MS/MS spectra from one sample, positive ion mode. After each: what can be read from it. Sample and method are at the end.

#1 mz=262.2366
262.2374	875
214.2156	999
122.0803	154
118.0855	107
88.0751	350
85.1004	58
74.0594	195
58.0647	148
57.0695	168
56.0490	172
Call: No annotation. RT 12.3 min.

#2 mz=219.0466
219.0462	117	C12H11O2S+ precursor
203.1422	229
140.9996	280	C6H5O2S+ (*S(=O)(=O)c1ccccc1)
129.0689	82	C10H9+ loss of C2H2O2S
121.1002	102
119.0848	94	C9H11+ loss of C3O2S
105.0439	391
95.0484	999	C6H7O+
93.0693	100
77.0380	246	C6H5+ phenyl
Call: Diphenylsulfone, O=S(=O)(c1ccccc1)c1ccccc1; C12H10O2S, [M+H]+. No standard was run. Class: Benzene and substituted derivatives. Confidence 0.92. RT 12.6 min.
Candidates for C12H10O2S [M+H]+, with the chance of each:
- Diphenylsulfone, O=S(=O)(c1ccccc1)c1ccccc1, p=92%
- not listed, p=8%

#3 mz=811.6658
186.0771	81
185.0759	232
184.0726	999	C5H15NO4P+
124.9990	89	C2H6O4P+
87.0991	30
86.0957	144	C5H12N+
60.0803	37
Call: sphingomyelin; SM 42:3;O2; C47H91N2O6P; [M+H]+. Only the total of carbons and double bonds is known. RT 12.4 min.

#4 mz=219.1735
219.1734	999	C15H23O+ precursor
203.1420	494	C14H19O+ loss of CH4
121.1005	137	C9H13+ loss of C6H10O
119.0849	82	C9H11+
107.0846	114	C8H11+
95.0483	218	C6H7O+
93.0691	167	C7H9+
81.0691	131	C6H9+
79.0535	109	C6H7+
67.0536	88	C5H7+
Call: The ion is C15H23O+. Confidence 1.00. RT 12.1 min.
Candidates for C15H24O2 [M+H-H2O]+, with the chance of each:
- 3,5-Di-tert-butyl-4-hydroxybenzyl alcohol, CC(C)(C)c1cc(CO)cc(C(C)(C)C)c1O, p=28%
- not listed, p=72%

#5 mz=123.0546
123.0545	999	C6H7N2O+ precursor
96.0437	273	C5H6NO+ loss of HCN
81.0693	171
80.0488	839	C5H6N+ loss of HNCO
79.0536	98
67.0537	220	C5H7+ loss of CN2O
59.9298	101
58.9322	123
55.0539	100	C4H7+ loss of C2N2O
53.0382	95	C4H5+ loss of C2H2N2O
Call: Nicotinamide, NC(=O)c1cccnc1; C6H6N2O, [M+H]+. No standard was run. Class: Pyridines and derivatives. Confidence 0.95. RT 12.3 min.
Candidates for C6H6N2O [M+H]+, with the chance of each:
- Nicotinamide, NC(=O)c1cccnc1, p=95%
- not listed, p=5%

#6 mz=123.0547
123.0545	999	C6H7N2O+ precursor
96.0437	231	C5H6NO+ loss of HCN
95.0848	41
95.0484	36
81.0692	52
80.0488	727	C5H6N+ loss of HNCO
67.0537	76
59.9298	48
58.9322	106
53.0382	60	C4H5+ loss of C2H2N2O
Call: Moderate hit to Nicotinamide, NC(=O)c1cccnc1; C6H6N2O as [M+H]+. The formula is firmer than the structure. Could also be Isonicotinamide (NC(=O)c1ccncc1). Compound class: Organoheterocyclic compounds > Pyridines and derivatives. RT 12.1 min.

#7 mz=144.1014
129.0684	303
116.1062	314	C6H14NO+ loss of CO
116.0611	335
115.0536	520
98.0957	689	C6H12N+ loss of CH2O2
98.0593	512	C5H8NO+ loss of C2H6O
88.0387	999	C3H6NO2+ loss of C4H8
70.0646	551	C4H8N+ loss of C3H6O2
69.0693	928	C5H9+ loss of C2H5NO2
56.0491	775	C3H6N+ loss of C4H8O2
Call: The ion is C7H14NO2+. Confidence 0.99. RT 12.6 min.

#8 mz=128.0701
116.9710	42
102.0905	76
84.0801	999	C5H10N+ loss of CO2
84.0437	178	C4H6NO+ loss of C2H4O
82.0644	56	C5H8N+ loss of CH2O2
72.0802	167	C4H10N+ loss of C2O2
67.0537	51	C5H7+ loss of CH3NO2
57.0695	53	C4H9+ loss of C2HNO2
56.0491	305	C3H6N+ loss of C3H4O2
55.0538	477	C4H7+ loss of C2H3NO2
Call: The ion is C6H10NO2+. Confidence 0.99. RT 12.8 min.

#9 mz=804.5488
745.4755	116
621.4839	630	C41H65O4+
313.2729	120
146.9810	999	C2H5NaO4P+
95.0849	82	C7H11+
86.0958	559	C5H12N+
81.0693	73	C6H9+
71.0850	69	C5H11+
71.0724	76
57.0695	97	C4H9+
Call: Likely formula C44H80NO8P ([M+Na]+, ion C44H80NNaO8P+). Class: Glycerophospholipids. Confidence 0.96. RT 12.7 min.

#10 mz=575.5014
575.5010	808	C37H67O4+ precursor
109.1001	516	C8H13+
95.0846	979	C7H11+
85.1003	343	C6H13+
83.0847	375	C6H11+
81.0691	999	C6H9+
71.0848	581	C5H11+
69.0692	355	C5H9+
67.0536	759	C5H7+
57.0693	782	C4H9+
Call: Likely formula C37H68O5 ([M+H-H2O]+, ion C37H67O4+). Class: Glycerolipids. Confidence 0.95. RT 12.8 min.

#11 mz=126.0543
126.0542	678	C6H8NO2+ precursor
108.0436	383	C6H6NO+ loss of H2O
98.0592	141	C5H8NO+ loss of CO
84.0437	137	C4H6NO+ loss of C2H2O
81.0330	105	C5H5O+ loss of CH3NO
80.0488	999	C5H6N+ loss of CH2O2
70.0646	175	C4H8N+ loss of C2O2
61.9273	182
56.0491	180	C3H6N+ loss of C3H2O2
53.0382	180	C4H5+ loss of C2H3NO2
Call: Likely formula C6H7NO2 ([M+H]+, ion C6H8NO2+). Confidence 0.76. RT 12.1 min.
Candidates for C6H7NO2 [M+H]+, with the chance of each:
- 4-Aminocatechol, Nc1ccc(O)c(O)c1, p=11%
- 4-iminocyclohexa-1,5-diene-1,3-diol, N=C1C=CC(O)=CC1O, p=4%
- 3-aminobenzene-1,2-diol, Nc1cccc(O)c1O, p=3%
- not listed, p=82%

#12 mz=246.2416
246.2418	999	C14H32NO2+ precursor
228.2313	104	C14H30NO+ loss of H2O
202.2156	14	C12H28NO+ loss of C2H4O
106.0857	128
102.0908	63
88.0752	225
85.1007	19	C6H13+
71.0851	28	C5H11+
70.0647	142
57.0696	122	C4H9+
Call: The ion is C14H32NO2+. Confidence 1.00. RT 12.3 min.

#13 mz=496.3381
496.3398	108	C24H51NO7P+ precursor
478.3305	38
184.0725	999	C5H15NO4P+
124.9991	58	C2H6O4P+
104.1062	592	C5H14NO+
86.0957	134	C5H12N+
60.0803	49	C3H10N+
Call: [M+H]+ of LPC 16:0, C24H50NO7P (rule-based lipid annotation). RT 12.7 min.

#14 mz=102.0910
102.0906	192	C5H12NO+ precursor
87.0672	104
74.0595	109	C3H8NO+ loss of C2H4
72.0802	141	C4H10N+ loss of CH2O
60.0804	149	C3H10N+ loss of C2H2O
60.0440	80	C2H6NO+ loss of C3H6
59.0725	163
58.0647	297	C3H8N+ loss of C2H4O
56.0491	999	C3H6N+ loss of C2H6O
55.0538	246	C4H7+ loss of CH5NO
Call: The ion is C5H12NO+. May be an in-source fragment. Confidence 1.00. RT 12.2 min.

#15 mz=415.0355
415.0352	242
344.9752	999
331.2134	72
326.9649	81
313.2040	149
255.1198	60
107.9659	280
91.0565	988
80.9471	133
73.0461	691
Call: No annotation. RT 12.1 min.

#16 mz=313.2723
313.2724	480	C19H37O3+ precursor
299.0606	881
283.0293	356
241.1396	300
95.0847	344	C7H11+
85.1003	327	C6H13+
81.0691	198	C6H9+
71.0848	652	C5H11+
57.0693	999	C4H9+
57.0330	319	C3H5O+
Call: The ion is C19H37O3+. May be an in-source fragment. Confidence 1.00. RT 12.5 min.

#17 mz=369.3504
369.3503	999	C27H45+ precursor
161.1315	558	C12H17+
147.1160	754	C11H15+
135.1160	423	C10H15+
109.1004	544	C8H13+
95.0848	593	C7H11+
83.0848	312	C6H11+
81.0692	539	C6H9+
69.0693	297	C5H9+
57.0695	283	C4H9+
Call: The ion is C27H45+. Class: Steroids and steroid derivatives. Confidence 1.00. RT 12.2 min.

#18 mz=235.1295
235.1295	999	C12H20NaO3+ precursor
179.1057	304	C11H15O2+ loss of CH5NaO
133.1000	75	C10H13+
119.0845	74	C9H11+
105.0692	79	C8H9+
95.0847	122	C7H11+
93.0690	99	C7H9+
81.0693	100	C6H9+
67.0537	87	C5H7+
57.0694	651	C4H9+
Call: The ion is C12H20NaO3+. Confidence 0.94. RT 12.2 min.
Candidates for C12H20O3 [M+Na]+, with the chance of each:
- Dihydrojasmonic Acid, CCCCCC1C(=O)CCC1CC(=O)O, p=28%
- not listed, p=72%

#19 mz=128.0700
115.0540	82
103.0540	54
102.0911	79
84.0806	999	C5H10N+ loss of CO2
84.0442	295	C4H6NO+ loss of C2H4O
72.0806	147	C4H10N+ loss of C2O2
67.0540	51	C5H7+ loss of CH3NO2
57.0698	56	C4H9+ loss of C2HNO2
56.0494	245	C3H6N+ loss of C3H4O2
55.0541	361	C4H7+ loss of C2H3NO2
Call: The ion is C6H10NO2+. Confidence 0.99. RT 12.3 min.

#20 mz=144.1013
129.9949	266
115.0534	240
98.0956	834	C6H12N+ loss of CH2O2
98.0593	999	C5H8NO+ loss of C2H6O
88.0386	931	C3H6NO2+ loss of C4H8
86.0957	220	C5H12N+ loss of C2H2O2
84.0437	309	C4H6NO+ loss of C3H8O
70.0645	688	C4H8N+ loss of C3H6O2
69.0693	743	C5H9+ loss of C2H5NO2
56.0491	645	C3H6N+ loss of C4H8O2
Call: The ion is C7H14NO2+. Confidence 0.99. RT 12.1 min.

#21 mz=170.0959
170.0957	999	C12H12N+ precursor
155.0848	22
153.0686	32	C12H9+ loss of NH3
110.0591	31
93.0566	714	C6H7N+•
92.0488	375	C6H6N+ loss of C6H6
65.0380	42	C5H5+
Call: The ion is C12H12N+. Class: Benzene and substituted derivatives. Confidence 1.00. RT 12.7 min.

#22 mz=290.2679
290.2678	999	C16H36NO3+ precursor
242.2467	794	C15H32NO+ loss of CH4O2
122.0804	127	C4H12NO3+
118.0854	98	C5H12NO2+
88.0750	352	C4H10NO+
74.0595	163	C3H8NO+
71.0850	59	C5H11+
58.0647	120	C3H8N+
57.0695	141	C4H9+
56.0491	180	C3H6N+
Call: The ion is C16H36NO3+. Class: Organonitrogen compounds. Confidence 0.99. RT 12.4 min.

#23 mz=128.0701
128.0701	124	C6H10NO2+ precursor
100.0749	690	C5H10NO+ loss of CO
83.0723	48
82.0644	47	C5H8N+ loss of CH2O2
70.0645	999	C4H8N+ loss of C2H2O2
Call: The ion is C6H10NO2+. Confidence 0.99. RT 12.8 min.
Candidates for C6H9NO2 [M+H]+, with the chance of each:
- 5,6,7,7a-tetrahydro-3H-pyrrolo[1,2-c][1,3]oxazol-1-one, O=C1OCN2CCCC12, p=21%
- not listed, p=79%

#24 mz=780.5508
721.4732	93	C39H71NaO8P+ loss of C3H9N
597.4838	275	C39H65O4+
575.5033	105	C40H65NO+•
184.0725	167
146.9809	999	C2H5NaO4P+
95.0848	88	C7H11+
86.0957	444	C5H12N+
81.0693	96	C6H9+
71.0849	131	C5H11+
57.0694	155	C4H9+
Call: Likely formula C42H80NO8P ([M+Na]+, ion C42H80NNaO8P+). Class: Glycerophospholipids. Confidence 0.96. RT 12.7 min.

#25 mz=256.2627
256.2623	999	C16H34NO+ precursor
229.0001	46
116.1060	48	C6H14NO+
102.0904	114	C5H12NO+
88.0748	199	C4H10NO+
83.0850	32	C6H11+
74.0593	45	C3H8NO+
71.0848	63	C5H11+
69.0693	38	C5H9+
57.0693	185	C4H9+
Call: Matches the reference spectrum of Palmitamide. Formula C16H33NO, ion [M+H]+, structure CCCCCCCCCCCCCCCC(N)=O. Shorthand FA 16:0 amide. Chain isomers are possible. (Lipids and lipid-like molecules / Fatty Acyls). RT 12.1 min.

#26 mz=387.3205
357.0653	98
356.0699	225
296.3301	664	C20H42N+ loss of CHNO4
286.0091	165
285.0055	88
220.9940	81
91.0535	999	C7H7+
73.0463	166
66.9208	92
58.0647	569	C3H8N+
Call: The ion is C21H43N2O4+. This ion alone may not settle the call. Confidence 0.94. RT 12.4 min.

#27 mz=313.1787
301.0577	165
287.1146	49
285.0294	65
227.1418	62	C16H19O+ loss of C4H6O2
213.0901	110	C14H13O2+
199.0747	121	C13H11O2+
187.1108	51	C13H15O+
187.0744	999	C12H11O2+
174.9609	54
110.0485	44
Call: The ion is C20H25O3+. Confidence 0.97. RT 12.6 min.

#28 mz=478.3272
420.2573	246
184.0721	114	C5H15NO4P+
164.0176	95
163.0144	399	C5H8O4P+
124.9988	265	C2H6O4P+
87.0989	300
86.0956	999	C5H12N+
71.0848	83	C5H11+
71.0723	84
57.0694	101	C4H9+
Call: The ion is C24H49NO6P+. Class: Glycerophospholipids. Confidence 0.99. RT 12.6 min.

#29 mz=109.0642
109.0640	999	C7H9O+ precursor
95.0484	439	C6H7O+ loss of CH2
94.0406	844	C6H6O+•
91.0535	199	C7H7+ loss of H2O
81.0692	583	C6H9+ loss of CO
79.0536	536	C6H7+ loss of CH2O
67.0537	863	C5H7+ loss of C2H2O
65.0381	243	C5H5+ loss of C2H4O
55.0538	233	C4H7+ loss of C3H2O
53.0382	225	C4H5+ loss of C3H4O
Call: The ion is C7H9O+. Confidence 1.00. RT 12.4 min.

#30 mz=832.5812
184.0726	999	C5H15NO4P+
124.9991	100	C2H6O4P+
86.0957	157	C5H12N+
60.0803	31
Call: [M+H]+ of PC 40:7, C48H82NO8P (rule-based lipid annotation). RT 12.6 min.

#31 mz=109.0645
109.0640	762	C7H9O+ precursor
95.0484	341	C6H7O+ loss of CH2
95.0150	140
94.0406	474	C6H6O+•
81.0692	700	C6H9+ loss of CO
79.0536	705	C6H7+ loss of CH2O
67.0537	999	C5H7+ loss of C2H2O
65.0380	268	C5H5+ loss of C2H4O
55.0538	290	C4H7+ loss of C3H2O
53.0382	460	C4H5+ loss of C3H4O
Call: The ion is C7H9O+. Confidence 1.00. RT 12.2 min.

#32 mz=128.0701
115.0535	74
102.0906	80
84.0801	999	C5H10N+ loss of CO2
84.0437	247	C4H6NO+ loss of C2H4O
82.0644	55	C5H8N+ loss of CH2O2
72.0801	187	C4H10N+ loss of C2O2
67.0537	54	C5H7+ loss of CH3NO2
57.0694	63	C4H9+ loss of C2HNO2
56.0491	317	C3H6N+ loss of C3H4O2
55.0538	517	C4H7+ loss of C2H3NO2
Call: The ion is C6H10NO2+. Confidence 0.99. RT 12.6 min.

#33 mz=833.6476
776.5799	359
775.5754	56
652.5879	999
651.5855	245
184.0719	224
147.9840	102
146.9808	769	C2H5NaO4P+
87.0989	197
86.0956	984	C5H12N+
71.0723	151
Call: Likely formula C47H91N2O6P ([M+Na]+, ion C47H91N2NaO6P+). Confidence 0.91. RT 12.5 min.

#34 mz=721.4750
597.4839	207
575.5013	78	C37H67O4+
184.0727	219	C9H12O4+•
146.9811	999	C2H5NaO4P+
109.1006	49	C8H13+
95.0850	109	C7H11+
81.0694	100	C6H9+
71.0851	65	C5H11+
67.0538	76	C5H7+
57.0696	77	C4H9+
Call: The ion is C39H71NaO8P+. This ion alone may not settle the call. Confidence 0.94. RT 12.8 min.

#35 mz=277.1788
277.1784	421	C17H25O3+ precursor
235.1682	999	C15H23O2+ loss of C2H2O
219.0613	150
179.1056	175	C11H15O2+ loss of C6H10O
135.1161	70	C10H15+
107.9660	429
95.0850	80	C7H11+
93.0691	135	C7H9+
79.0536	80	C6H7+
57.0694	378	C4H9+
Call: The ion is C17H25O3+. Confidence 1.00. RT 12.1 min.

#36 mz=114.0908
114.0905	999	C6H12NO+ precursor
84.0801	206	C5H10N+ loss of CH2O
82.0282	46
72.0439	46	C3H6NO+ loss of C3H6
71.0485	78	C4H7O+ loss of C2H5N
70.0646	202	C4H8N+ loss of C2H4O
69.0693	48	C5H9+ loss of CH3NO
68.0489	149	C4H6N+ loss of C2H6O
56.0491	69	C3H6N+ loss of C3H6O
51.9396	71
Call: The ion is C6H12NO+. Confidence 1.00. RT 12.7 min.

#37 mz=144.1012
129.0684	507
116.0612	536
115.0534	736
98.0956	861	C6H12N+ loss of CH2O2
98.0593	904	C5H8NO+ loss of C2H6O
88.0386	999	C3H6NO2+ loss of C4H8
70.0646	673	C4H8N+ loss of C3H6O2
69.0693	836	C5H9+ loss of C2H5NO2
57.0695	739	C4H9+ loss of C3H5NO2
56.0491	689	C3H6N+ loss of C4H8O2
Call: The ion is C7H14NO2+. Confidence 0.99. RT 12.3 min.

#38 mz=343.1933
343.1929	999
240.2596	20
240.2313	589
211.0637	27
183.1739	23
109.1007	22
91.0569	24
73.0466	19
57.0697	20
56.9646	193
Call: Not annotated. RT 12.6 min.

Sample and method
Instrument: Orbitrap Fusion Lumos
Study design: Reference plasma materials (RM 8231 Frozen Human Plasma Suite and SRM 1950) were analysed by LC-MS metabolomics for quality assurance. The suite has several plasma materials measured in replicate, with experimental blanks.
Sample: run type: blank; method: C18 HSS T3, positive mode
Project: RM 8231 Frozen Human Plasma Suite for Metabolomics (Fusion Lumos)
